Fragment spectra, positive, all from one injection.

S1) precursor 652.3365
45.0335 18 C2H5O+
89.0599 34 C4H9O2+
91.0754 2
117.0173 3
131.0693 3
133.0857 43 C6H13O3+
134.0886 2
177.1110 13 C8H17O4+
221.1346 3
265.1645 7 C12H25O6+
309.1865 3
327.2041 5
353.2169 2
371.2278 5 C16H35O9+
415.2537 6 C18H39O10+
459.2798 100 C20H43O11+ loss of C6H11NO6
460.2823 6
476.3075 2
539.2206 2
652.3362 20 C26H54NO17+ precursor
Interpretation: C26H54NO17+; most likely C26H50O17 as [M+NH4]+. No structure assigned. (p = 0.92).
Possible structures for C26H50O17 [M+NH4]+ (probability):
  O=C(O)C1OC(OCCOCCOCCOCCOCCOCCOCCOCCOCCOCCO)C(O)C(O)C1O (in silico): 18%
  something else: 82%

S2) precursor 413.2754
55.0544 2
70.0652 54 C4H8N+
84.0435 3
86.0962 12 C5H12N+
157.1318 3
169.0960 3
185.1296 5
229.1546 100 C11H21N2O3+ loss of C9H16N2O2
230.1582 7
237.1480 2
269.1899 4
Interpretation: C20H37N4O5+; most likely C20H36N4O5 as [M+H]+. No structure assigned. Class: Polypeptides. (p = 0.97).

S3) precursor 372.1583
148.0501 10 C7H6N3O+
176.0813 100 C9H10N3O+ loss of C10H13ClN2
177.0841 4
372.1580 92 C19H23ClN5O+ precursor
Interpretation: C19H22ClN5O, seen as [M+H]+; assigned to Trazodone, O=c1n(CCCN2CCN(c3cccc(Cl)c3)CC2)nc2ccccn12. Class: Diazinanes. (p = 0.99).
Possible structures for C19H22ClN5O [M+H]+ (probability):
  Trazodone, O=c1n(CCCN2CCN(c3cccc(Cl)c3)CC2)nc2ccccn12: 99%
  something else: 1%

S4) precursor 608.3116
45.0339 12 C2H5O+
89.0598 35 C4H9O2+
131.0697 4
133.0857 36 C6H13O3+
134.0886 3
177.1124 28 C8H17O4+
221.1389 5 C10H21O5+
265.1635 2
309.1913 2
327.2029 3
371.2264 4
415.2528 100 C18H39O10+ loss of C6H11NO6
416.2556 9
608.3083 12 C24H50NO16+ precursor
Interpretation: C24H50NO16+; most likely C24H46O16 as [M+NH4]+. No structure assigned. Class: Organooxygen compounds. (p = 0.93).
Possible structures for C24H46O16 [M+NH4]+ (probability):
  O=C(O)C1OC(OCCOCCOCCOCCOCCOCCOCCOCCOCCO)C(O)C(O)C1O (in silico): 18%
  something else: 82%

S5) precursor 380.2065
60.0815 20 C3H10N+
85.0286 43 C4H5O2+
86.0311 2
144.1013 5 C7H14NO2+
145.1003 12 C11H13+
173.0960 15 C12H13O+
191.1066 15 C12H15O2+ loss of C8H15NO4
275.1274 100 C16H19O4+ loss of C4H11NO2
276.1319 6
380.2060 54 C20H30NO6+ precursor
Interpretation: C20H30NO6+; most likely C20H29NO6 as [M+H]+. No structure assigned. Class: Fatty Acyls. (p = 0.97).
Possible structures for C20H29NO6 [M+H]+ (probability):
  CC(Cc1ccc(C(C)C(=O)O)cc1)C(=O)OC(CC(=O)[O-])C[N+](C)(C)C (in silico): 12%
  CC(Cc1ccc(C(C)C(=O)OC(CC(=O)[O-])C[N+](C)(C)C)cc1)C(=O)O (in silico): 6%
  something else: 82%

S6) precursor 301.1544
57.0695 7 C4H9+
69.0349 3
69.0706 13 C5H9+
70.0657 5 C4H8N+
74.0239 24 C2H4NO2+
86.0969 19 C5H12N+
112.1006 4
112.9909 5
115.0544 4 C9H7+ loss of C8H14N2O3
121.0277 4
130.0657 34 C9H8N+ loss of C8H13NO3
130.0854 11 C6H12NO2+ loss of C11H9NO
142.0663 4
143.0740 4
144.0811 100 C10H10N+ loss of C7H11NO3
145.0781 3
157.0771 7
164.8727 5
170.0592 27 C11H8NO+ loss of C6H13NO2
187.0813 4
188.0693 6
273.1590 4
Interpretation: The ion is C17H21N2O3+. (p = 0.99).

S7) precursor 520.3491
84.0811 6 C5H10N+
86.0968 8 C5H12N+
120.0803 8 C8H10N+
129.1025 10 C6H13N2O+
130.0857 5 C6H12NO2+
147.1124 18 C6H15N2O2+
199.1805 12 C11H23N2O+
200.1832 1
227.1751 18 C12H23N2O2+
233.1630 1
276.1704 5 C15H22N3O2+
277.1570 1
294.1814 44 C15H24N3O3+
295.1842 5
329.2222 1
374.2432 2 C21H32N3O3+ loss of C6H14N2O2
407.2642 6 C21H35N4O4+ loss of C6H11NO
485.3166 1
520.3487 100 C27H46N5O5+ precursor
Interpretation: C27H46N5O5+; most likely C27H45N5O5 as [M+H]+. No structure assigned. Class: Polypeptides. (p = 1.00).
Possible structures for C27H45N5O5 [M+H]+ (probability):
  CCCCC(N)C(=O)NC(CC(C)C)C(=O)NC(Cc1ccccc1)C(=O)NC(CCCCN)C(=O)O: 5%
  CCC(C)C(N)C(=O)NC(CC(C)C)C(=O)NC(Cc1ccccc1)C(=O)NC(CCCCN)C(=O)O (in silico): 5%
  CCC(C)C(N)C(=O)NC(C(=O)NC(Cc1ccccc1)C(=O)NC(CCCCN)C(=O)O)C(C)CC (in silico): 3%
  CC(C)CC(N)C(=O)NC(CC(C)C)C(=O)NC(Cc1ccccc1)C(=O)NC(CCCCN)C(=O)O (in silico): 3%
  CCC(C)C(NC(=O)C(N)CC(C)C)C(=O)NC(Cc1ccccc1)C(=O)NC(CCCCN)C(=O)O (in silico): 3%
  something else: 81%

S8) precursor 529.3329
70.0656 3
72.0809 6 C4H10N+
84.0444 3
86.0977 16
130.0491 14 C5H8NO3+
143.1175 6 C7H15N2O+
147.0761 100 C5H11N2O3+
148.0810 4
171.1139 4
185.1639 35 C10H21N2O+
213.1606 23
260.1613 23
267.1480 4 C17H19N2O+
270.1824 73
271.1845 8
284.1990 6
317.1811 40 C13H25N4O5+
355.2701 45 C18H35N4O3+ loss of C6H10N2O4
383.2667 23
384.2648 3
430.2677 5
529.3337 39 C24H45N6O7+ precursor
Interpretation: C24H45N6O7+; most likely C24H44N6O7 as [M+H]+. No structure assigned. Class: Polypeptides. (p = 0.91).

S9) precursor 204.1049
42.0335 9 C2H4N+ loss of C7H14O2S
55.0549 61 C4H7+ loss of C5H11NO2S
56.0505 16
57.0692 12 C4H9+ loss of C5H9NO2S
58.9952 100 C2H3S+ loss of C7H15NO2
61.0096 17 C2H5S+ loss of C7H13NO2
69.0700 28 C5H9+ loss of C4H9NO2S
76.0209 11 C2H6NS+ loss of C7H12O2
77.0378 8 C6H5+ loss of C3H13NO2S
81.0689 46 C6H9+ loss of C3H9NO2S
83.0853 25 C6H11+ loss of C3H7NO2S
86.9896 18 C3H3OS+ loss of C6H15NO
87.0230 7
88.0395 7 C3H6NO2+ loss of C6H12S
89.0377 10 C7H5+ loss of C2H13NO2S
100.1122 82 C6H14N+ loss of C3H4O2S
105.0012 12 C3H5O2S+ loss of C6H13N
115.0577 18 C6H11S+ loss of C3H7NO2
116.0541 19
132.0432 8
141.0691 7
187.0810 9
Interpretation: C9H18NO2S+; most likely C9H17NO2S as [M+H]+. No structure assigned. Class: Carboxylic acids and derivatives. (p = 0.94).
Possible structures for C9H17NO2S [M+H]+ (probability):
  2-pentyl-1,3-thiazolidine-4-carboxylic acid, CCCCCC1NC(C(=O)O)CS1: 27%
  2-pentan-2-yl-1,3-thiazolidine-4-carboxylic acid, CCCC(C)C1NC(C(=O)O)CS1: 12%
  CC(C)CCC1NC(C(=O)O)CS1 (in silico): 4%
  CCC(C)CC1NC(C(=O)O)CS1 (in silico): 3%
  something else: 54%

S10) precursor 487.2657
86.0948 5
110.0714 100 C5H8N3+
115.0515 6
116.0705 7 C5H10NO2+
138.0652 13 C6H8N3O+
139.0660 6
156.0766 6 C6H10N3O2+
201.0334 5
245.1821 6
257.1377 8 C13H21O5+
285.1366 20 C17H19NO3+•
287.1515 8
294.1888 5
303.1459 95 C17H21NO4+•
304.1462 9
304.1761 14 C15H22N5O2+ loss of C9H13NO3
322.1868 41 C15H24N5O3+ loss of C9H11NO2
323.1861 9
340.1987 6
367.9610 7
452.2246 10
487.2667 27 C24H35N6O5+ precursor
Interpretation: C24H35N6O5+; most likely C24H34N6O5 as [M+H]+. No structure assigned. Class: Polypeptides. (p = 0.94).
Possible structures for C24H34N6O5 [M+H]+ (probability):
  CC(C)CC(NC(=O)C(C)N)C(=O)NC(Cc1cnc[nH]1)C(=O)NC(Cc1ccccc1)C(=O)O (in silico): 9%
  CCC(C)C(NC(=O)C(C)N)C(=O)NC(Cc1cnc[nH]1)C(=O)NC(Cc1ccccc1)C(=O)O (in silico): 7%
  something else: 84%

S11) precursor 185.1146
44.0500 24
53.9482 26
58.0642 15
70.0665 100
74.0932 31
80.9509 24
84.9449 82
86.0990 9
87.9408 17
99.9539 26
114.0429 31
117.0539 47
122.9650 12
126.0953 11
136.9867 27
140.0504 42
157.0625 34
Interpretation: Unknown.

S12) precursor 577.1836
69.0709 1
72.0800 2 C4H10N+
73.0856 2
123.0436 1
178.0325 39 C9H8NOS+
179.0348 7
209.1390 2 C9H21O5+
223.0944 2
234.0421 1
299.1714 2
341.1306 5 C19H21N2O2S+
356.0940 7 C19H18NO4S+
401.1508 16 C18H27NO7S+•
402.1491 2
471.3705 1
478.4975 2
497.1421 3 C26H25O10+ loss of CH8N2S
532.1243 6
532.2405 1
553.5307 1
574.2972 1
577.1843 100 C27H33N2O10S+ precursor
Interpretation: C27H33N2O10S+; most likely C27H32N2O10S as [M+H]+. No structure assigned. (p = 0.93).
Possible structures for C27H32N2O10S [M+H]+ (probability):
  CC(=O)OC1C(=O)N(CCN(C)C)c2ccccc2SC1c1ccc(OC2OC(C(=O)O)C(O)C(O)C2O)cc1 (in silico): 21%
  something else: 79%

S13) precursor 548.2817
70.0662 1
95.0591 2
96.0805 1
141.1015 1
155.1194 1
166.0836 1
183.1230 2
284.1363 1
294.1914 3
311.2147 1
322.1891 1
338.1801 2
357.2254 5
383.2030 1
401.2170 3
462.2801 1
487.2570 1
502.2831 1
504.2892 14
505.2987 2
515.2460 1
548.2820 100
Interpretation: Unassigned.

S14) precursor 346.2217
60.0813 47 C3H10N+
67.0549 4
70.0654 4
71.0688 4
81.0694 3
85.0287 80 C4H5O2+
97.0638 3
111.1165 3
112.0992 4
121.1012 11 C9H13+
139.1116 48 C9H15O+
144.1027 10
149.0959 4 C10H13O+ loss of C7H19NO5
157.1216 3
158.1259 3
167.1071 3
175.0890 2
185.1173 100 C10H17O3+ loss of C7H15NO3
186.1187 6
241.1438 13 C13H21O4+ loss of C4H11NO2
269.1384 36 C14H21O5+ loss of C3H11NO
346.2227 96 C17H32NO6+ precursor
Interpretation: Lipid: CAR 10:1;O2 (C17H31NO6, [M+H]+).

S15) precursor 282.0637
43.0179 26 C2H3O+
53.0395 6 C4H5+
55.0181 26 C3H3O+
57.0340 14 C3H5O+
59.0494 100 C3H7O+
60.0518 5
69.0337 8 C4H5O+
71.0137 8
73.0280 6 C3H5O2+
81.0333 20 C5H5O+
83.0483 5 C5H7O+ loss of C4H9NO6S
84.0447 10 C4H6NO+ loss of C5H10O6S
95.0489 6 C6H7O+ loss of C3H9NO6S
96.0437 5 C5H6NO+ loss of C4H10O6S
97.0292 5 C5H5O2+ loss of C4H11NO5S
98.0596 7 C5H8NO+ loss of C4H8O6S
99.0077 12 C4H3O3+ loss of C5H13NO4S
99.0437 16 C5H7O2+ loss of C4H9NO5S
109.0292 5 C6H5O2+ loss of C3H11NO5S
126.0562 7
127.0385 14 C6H7O3+ loss of C3H9NO4S
188.9864 14
Interpretation: The ion is C9H16NO7S+. (p = 0.99).

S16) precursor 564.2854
45.0338 17 C2H5O+
87.0439 4
89.0600 38 C4H9O2+
133.0851 63 C6H13O3+
135.1006 2
177.1114 36 C8H17O4+
221.1360 5
283.1725 5
299.6755 3
309.1922 3
353.2212 4
371.2279 100 C16H35O9+ loss of C6H11NO6
372.2304 14
420.9911 2
529.2918 2
550.5219 4
555.7766 4
Interpretation: C22H46NO15+; most likely C22H42O15 as [M+NH4]+. No structure assigned. Class: Organooxygen compounds. (p = 0.95).
Possible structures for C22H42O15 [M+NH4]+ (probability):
  O=C(O)C1OC(OCCOCCOCCOCCOCCOCCOCCOCCO)C(O)C(O)C1O (in silico): 16%
  something else: 84%

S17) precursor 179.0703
41.0391 8 C3H5+ loss of C7H6O3
43.0179 41 C2H3O+ loss of C8H8O2
55.0182 26 C3H3O+ loss of C7H8O2
55.0539 6 C4H7+ loss of C6H4O3
65.0393 12 C5H5+ loss of C5H6O3
67.0543 16 C5H7+ loss of C5H4O3
69.0335 33 C4H5O+ loss of C6H6O2
77.0383 53 C6H5+ loss of C4H6O3
79.0538 94 C6H7+ loss of C4H4O3
81.0334 5 C5H5O+ loss of C5H6O2
81.0689 4 C6H9+ loss of C4H2O3
91.0541 84 C7H7+ loss of C3H4O3
93.0693 9 C7H9+ loss of C3H2O3
103.0542 38 C8H7+ loss of C2H4O3
105.0697 100 C8H9+ loss of C2H2O3
115.0540 10 C9H7+ loss of CH2O2 + H2O
118.0403 4
119.0485 37 C8H7O+ loss of C2H4O2
123.0806 5 C8H11O+ loss of C2O2
133.0641 62 C9H9O+ loss of CH2O2
161.0592 20 C10H9O2+ loss of H2O
179.0702 19 C10H11O3+ precursor
Interpretation: The ion is C10H11O3+. Possibly formed in the source. (p = 1.00).

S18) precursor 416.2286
72.0809 12 C4H10N+
86.0960 42 C5H12N+
110.0706 57 C5H8N3+
115.9556 13
120.0797 8 C8H10N+
138.0660 10 C6H8N3O+
166.0607 83 C7H8N3O2+
178.1352 19 C12H18O+•
190.1334 8 C11H16N3+
194.1278 9 C10H16N3O+
223.1564 64 C13H21NO2+•
234.1226 81 C12H16N3O2+ loss of C9H14N2O2
238.1067 9 C12H16NO4+ loss of C9H14N4
242.1650 11 C15H20N3+ loss of C6H10N2O4
251.1504 100 C12H19N4O2+ loss of C9H11NO2
252.1537 15
257.1414 9
285.1343 10 C15H17N4O2+ loss of C6H13NO2
303.1443 94 C15H19N4O3+ loss of C6H11NO
326.1330 13
398.2171 11 C21H28N5O3+ loss of H2O
416.2322 13 C21H30N5O4+ precursor
Interpretation: C21H30N5O4+; most likely C21H29N5O4 as [M+H]+. No structure assigned. Class: Polypeptides. (p = 0.95).
Possible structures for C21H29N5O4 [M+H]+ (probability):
  CC(C)CC(N)C(=O)NC(Cc1cnc[nH]1)C(=O)NC(Cc1ccccc1)C(=O)O: 52%
  CCC(C)C(N)C(=O)NC(Cc1cnc[nH]1)C(=O)NC(Cc1ccccc1)C(=O)O: 6%
  something else: 42%

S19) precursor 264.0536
41.0383 14 C3H5+
43.0181 50 C2H3O+
44.0503 35 C2H6N+
55.0185 25 C3H3O+
55.0544 21 C4H7+
57.0333 22 C3H5O+
59.0494 100 C3H7O+
81.0325 25 C5H5O+ loss of C4H9NO5S
82.0288 24 C4H4NO+ loss of C5H10O5S
83.0501 23
84.0444 29 C4H6NO+ loss of C5H8O5S
85.0277 31 C4H5O2+ loss of C5H9NO4S
98.0238 23 C4H4NO2+ loss of C5H10O4S
98.0591 30 C5H8NO+ loss of C4H6O5S
107.0476 14
112.0371 17
123.0426 18
124.0758 18 C7H10NO+ loss of C2H4O5S
126.0536 65
167.0710 23 C9H11O3+ loss of H3NO3S
184.0951 34
204.0317 14 C7H10NO4S+ loss of C2H4O2
Interpretation: The ion is C9H14NO6S+. This ion alone may not settle the call. (p = 0.94).

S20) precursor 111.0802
41.0392 33 C3H5+ loss of C4H6O
43.0183 100 C2H3O+ loss of C5H8
43.0546 25 C3H7+ loss of C4H4O
45.0336 3
51.0231 5 C4H3+ loss of C3H8O
55.0178 9 C3H3O+ loss of C4H8
55.0544 88 C4H7+ loss of C3H4O
66.0334 4
66.9866 7
67.0185 5 C4H3O+ loss of C3H8
67.0556 3
69.9346 4
69.9841 6
71.0488 6 C4H7O+ loss of C3H4
77.0386 43 C6H5+ loss of CH6O
80.9660 3
83.0839 5
84.0617 5
91.0550 21
95.0700 4
96.0560 6
111.0791 13 C7H11O+ precursor
Interpretation: C7H11O+; most likely C7H10O as [M+H]+. No structure assigned. (p = 0.93).

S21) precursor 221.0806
43.0180 18 C2H3O+ loss of C10H10O3
55.0177 79 C3H3O+ loss of C9H10O3
69.0343 27 C4H5O+ loss of C8H8O3
79.0549 42 C6H7+ loss of C6H6O4
91.0545 38 C7H7+ loss of C5H6O4
93.0323 10
93.0692 18 C7H9+ loss of C5H4O4
100.9270 11
105.0337 12 C7H5O+ loss of C5H8O3
119.0491 13 C8H7O+ loss of C4H6O3
119.0827 22
121.0286 11 C7H5O2+ loss of C5H8O2
129.0703 10 C10H9+ loss of C2H4O4
133.0656 48
147.0785 20
147.9963 10
149.0028 10
161.0582 24
165.0539 61 C9H9O3+ loss of C3H4O
175.0761 40 C11H11O2+ loss of CH2O2
179.0693 100 C10H11O3+ loss of C2H2O
193.0869 19
Interpretation: The ion is C12H13O4+. (p = 0.99).
Possible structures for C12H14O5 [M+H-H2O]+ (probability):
  3-carboxy-4-methyl-5-propylene-2-furanpropanoic acid, CC=Cc1oc(CCC(=O)O)c(C(=O)O)c1C: 30%
  3,4-dimethyl-5-carboxyethyl-2-furanacrylic acid, Cc1c(C=CC(=O)O)oc(CCC(=O)O)c1C: 7%
  something else: 63%

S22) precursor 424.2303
70.0655 8 C4H8N+
112.0863 4 C5H10N3+
157.1079 17 C6H13N4O+
169.1077 3 C7H13N4O+
195.1126 2
209.1387 2
211.1080 3
228.1350 2
237.1348 3
240.1331 2
254.1605 4 C11H20N5O2+ loss of C7H10N2O3
268.1279 5
332.1702 2
337.1858 2
365.1822 2
367.2085 7 C16H27N6O4+ loss of C2H3NO
379.2088 7 C17H27N6O4+ loss of CH3NO
396.2348 76 C17H30N7O4+ loss of CO
397.2377 6
406.2181 2
407.2061 2
424.2300 100 C18H30N7O5+ precursor
Interpretation: C18H30N7O5+; most likely C18H29N7O5 as [M+H]+. No structure assigned. Class: Carboxylic acids and derivatives. (p = 0.99).
Possible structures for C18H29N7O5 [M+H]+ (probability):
  N=C(N)NCCCC1NC(=O)C2CCCN2C(=O)C2CC(O)CN2C(=O)CNC1=O (in silico): 18%
  N=C(N)NCCCC1NC(=O)C2CC(O)CN2C(=O)CNC(=O)C2CCCN2C1=O (in silico): 4%
  something else: 78%

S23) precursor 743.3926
70.0654 2
155.0810 2
187.1437 3
215.1391 6 C10H19N2O3+
287.1349 100 C11H19N4O5+
288.1383 4
344.1812 13 C15H26N3O6+
400.2187 4
429.2692 2
457.2656 12
743.3915 34 C32H55N8O12+ precursor
Interpretation: C32H55N8O12+; most likely C32H54N8O12 as [M+H]+. No structure assigned. Class: Carboxylic acids and derivatives. (p = 0.97).

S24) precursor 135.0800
41.0393 23 C3H5+ loss of C6H6O
43.0176 11 C2H3O+ loss of C7H8
45.0327 16 C2H5O+ loss of C7H6
55.0179 98 C3H3O+ loss of C6H8
55.9334 9
59.0071 9
65.0375 21 C5H5+ loss of C4H6O
67.0553 20
69.0694 5 C5H9+ loss of C4H2O
72.9852 10
77.0382 68 C6H5+ loss of C3H6O
79.0543 100 C6H7+ loss of C3H4O
80.0471 10
91.0549 58 C7H7+ loss of C2H4O
92.8949 7
93.0691 12 C7H9+ loss of C2H2O
105.0691 10 C8H9+ loss of CH2O
107.0497 16 C7H7O+ loss of C2H4
107.0859 17 C8H11+ loss of CO
108.0445 6
115.0518 6
135.0782 17
Interpretation: The ion is C9H11O+. (p = 0.99).

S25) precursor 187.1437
55.0538 18 C4H7+ loss of C5H12N2O2
56.0499 100 C3H6N+ loss of C6H13NO2
58.0648 41 C3H8N+ loss of C6H11NO2
70.0656 12 C4H8N+ loss of C5H11NO2
72.0805 11 C4H10N+ loss of C5H9NO2
74.0597 25 C3H8NO+ loss of C6H11NO
79.0535 14 C6H7+ loss of C3H12N2O2
82.0651 11 C5H8N+ loss of C4H11NO2
83.0658 10
83.0834 10
84.0447 47 C4H6NO+ loss of C5H13NO
86.0596 12 C4H8NO+ loss of C5H11NO
86.0975 46
100.0740 19
101.0704 27 C4H9N2O+ loss of C5H10O
109.0656 13 C7H9O+ loss of C2H10N2O
123.8958 10
124.1115 12 C8H14N+ loss of CH5NO2
126.0897 13
138.9791 11
142.1232 45 C8H16NO+ loss of CH3NO
187.1452 10 C9H19N2O2+ precursor
Interpretation: The ion is C9H19N2O2+. (p = 0.99).

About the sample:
Organism: Homo sapiens
MS platform: 6545 Q-TOF LC/MS
Sample metadata: dose: 20 uL injection
Data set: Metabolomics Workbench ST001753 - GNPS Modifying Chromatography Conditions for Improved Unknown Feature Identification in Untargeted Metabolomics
